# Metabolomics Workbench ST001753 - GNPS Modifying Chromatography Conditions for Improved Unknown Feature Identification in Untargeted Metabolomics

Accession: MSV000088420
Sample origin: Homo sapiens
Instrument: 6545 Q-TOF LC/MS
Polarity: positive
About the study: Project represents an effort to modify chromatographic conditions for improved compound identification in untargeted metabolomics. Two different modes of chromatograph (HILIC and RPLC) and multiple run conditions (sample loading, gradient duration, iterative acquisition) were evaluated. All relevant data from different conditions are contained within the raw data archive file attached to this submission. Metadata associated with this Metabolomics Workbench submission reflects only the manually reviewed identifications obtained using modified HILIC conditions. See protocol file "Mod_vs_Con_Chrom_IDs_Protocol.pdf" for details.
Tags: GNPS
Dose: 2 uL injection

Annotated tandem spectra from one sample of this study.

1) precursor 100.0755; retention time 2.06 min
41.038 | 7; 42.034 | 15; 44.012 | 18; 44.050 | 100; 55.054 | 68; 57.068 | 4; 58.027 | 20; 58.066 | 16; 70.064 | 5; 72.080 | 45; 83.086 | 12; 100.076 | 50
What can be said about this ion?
C5H10NO+; most likely C5H9NO as [M+H]+. No structure assigned.
Peaks: 41.038 = C3H5+ (C2H5NO lost) | 42.034 = C2H4N+ (C3H6O lost) | 44.012 = CH2NO+ (C4H8 lost) | 44.050 = C2H6N+ (C3H4O lost) | 55.054 = C4H7+ (CH3NO lost) | 58.066 = C3H8N+ (C2H2O lost) | 70.064 = C4H8N+ (CH2O lost) | 72.080 = C4H10N+ (CO lost) | 100.076 = precursor

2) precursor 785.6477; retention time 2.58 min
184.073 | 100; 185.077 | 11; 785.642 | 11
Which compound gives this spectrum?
Lipid SM 40:2;O2 (C45H89N2O6P, [M+H]+); chains and positions are not fixed.
Peaks: 184.073 = C5H15NO4P+

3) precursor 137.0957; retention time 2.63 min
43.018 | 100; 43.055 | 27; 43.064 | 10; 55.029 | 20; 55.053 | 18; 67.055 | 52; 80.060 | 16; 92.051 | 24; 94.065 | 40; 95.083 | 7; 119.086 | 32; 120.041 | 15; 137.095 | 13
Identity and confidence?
Composition C9H13O+; not identified further.
Ranked candidates for C9H12O [M+H]+: nonatrienal, CCC=CC=CC=CC=O (0.11) | tricyclo[6.1.0.02,4]non-6-en-5-ol, OC1C=CC2CC2C2CC12 (0.04) | tetracyclo[4.3.0.02,9.05,7]nonan-3-ol, OC1CC2C3CC4C1C4C23 (0.04) | other (0.81)
Peaks: 43.018 = C2H3O+ (C7H10 lost) | 43.055 = C3H7+ (C6H6O lost) | 55.053 = C4H7+ (C5H6O lost) | 67.055 = C5H7+ (C4H6O lost) | 119.086 = C9H11+ (H2O lost) | 137.095 = precursor

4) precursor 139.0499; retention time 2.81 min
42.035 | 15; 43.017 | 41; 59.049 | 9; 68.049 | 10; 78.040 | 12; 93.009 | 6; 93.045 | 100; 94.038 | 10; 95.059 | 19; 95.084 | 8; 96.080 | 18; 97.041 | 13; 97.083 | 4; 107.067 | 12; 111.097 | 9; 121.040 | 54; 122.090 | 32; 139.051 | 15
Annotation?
C6H7N2O2+; most likely C6H6N2O2 as [M+H]+. No structure assigned.
Ranked candidates for C6H6N2O2 [M+H]+: Urocanic acid, O=C(O)C=Cc1cnc[nH]1 (0.44) | 2-aminonicotinic acid, Nc1ncccc1C(=O)O (0.06) | other (0.50)
Peaks: 43.017 = C2H3O+ (C4H4N2O lost) | 68.049 = C4H6N+ (C2HNO2 lost) | 93.009 = C4HN2O+ (C2H6O lost) | 93.045 = C5H5N2+ (CH2O2 lost) | 95.059 = C5H7N2+ (CO2 lost) | 121.040 = C6H5N2O+ (H2O lost) | 139.051 = precursor

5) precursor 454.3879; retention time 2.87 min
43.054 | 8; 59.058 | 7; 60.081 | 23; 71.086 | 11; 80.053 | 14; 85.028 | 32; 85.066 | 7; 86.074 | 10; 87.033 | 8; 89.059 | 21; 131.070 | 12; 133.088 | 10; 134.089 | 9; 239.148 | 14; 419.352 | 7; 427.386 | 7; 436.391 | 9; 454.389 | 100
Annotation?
Lipid: CAR 20:1 (C27H51NO4, [M+H]+).
Peaks: 43.054 = C3H7+ | 60.081 = C3H10N+ | 71.086 = C5H11+ | 85.028 = C4H5O2+ | 131.070 = C6H11O3+ | 419.352 = C27H47O3+ (H2O + NH3 lost) | 454.389 = precursor

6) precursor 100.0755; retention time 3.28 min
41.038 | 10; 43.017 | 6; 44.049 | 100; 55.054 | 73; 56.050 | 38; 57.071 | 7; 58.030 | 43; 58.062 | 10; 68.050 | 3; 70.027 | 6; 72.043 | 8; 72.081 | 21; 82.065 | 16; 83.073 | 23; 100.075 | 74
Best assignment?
C5H10NO+; most likely C5H9NO as [M+H]+. No structure assigned.
Peaks: 41.038 = C3H5+ (C2H5NO lost) | 43.017 = C2H3O+ (C3H7N lost) | 44.049 = C2H6N+ (C3H4O lost) | 55.054 = C4H7+ (CH3NO lost) | 56.050 = C3H6N+ (C2H4O lost) | 72.043 = C3H6NO+ (C2H4 lost) | 72.081 = C4H10N+ (CO lost) | 82.065 = C5H8N+ (H2O lost) | 100.075 = precursor

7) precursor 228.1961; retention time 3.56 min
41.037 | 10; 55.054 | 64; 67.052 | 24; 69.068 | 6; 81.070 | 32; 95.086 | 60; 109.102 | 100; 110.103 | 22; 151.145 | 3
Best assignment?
Composition C13H26NO2+; not identified further.
Peaks: 55.054 = C4H7+ | 81.070 = C6H9+ | 95.086 = C7H11+ | 109.102 = C8H13+

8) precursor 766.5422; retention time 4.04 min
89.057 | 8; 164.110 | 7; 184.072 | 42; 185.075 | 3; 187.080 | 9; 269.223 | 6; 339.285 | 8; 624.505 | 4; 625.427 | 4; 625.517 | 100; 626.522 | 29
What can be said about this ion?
Composition C43H77NO8P+; not identified further. Likely class: Glycerophospholipids.
Peaks: 184.072 = C5H15NO4P+ | 625.517 = C41H69O4+
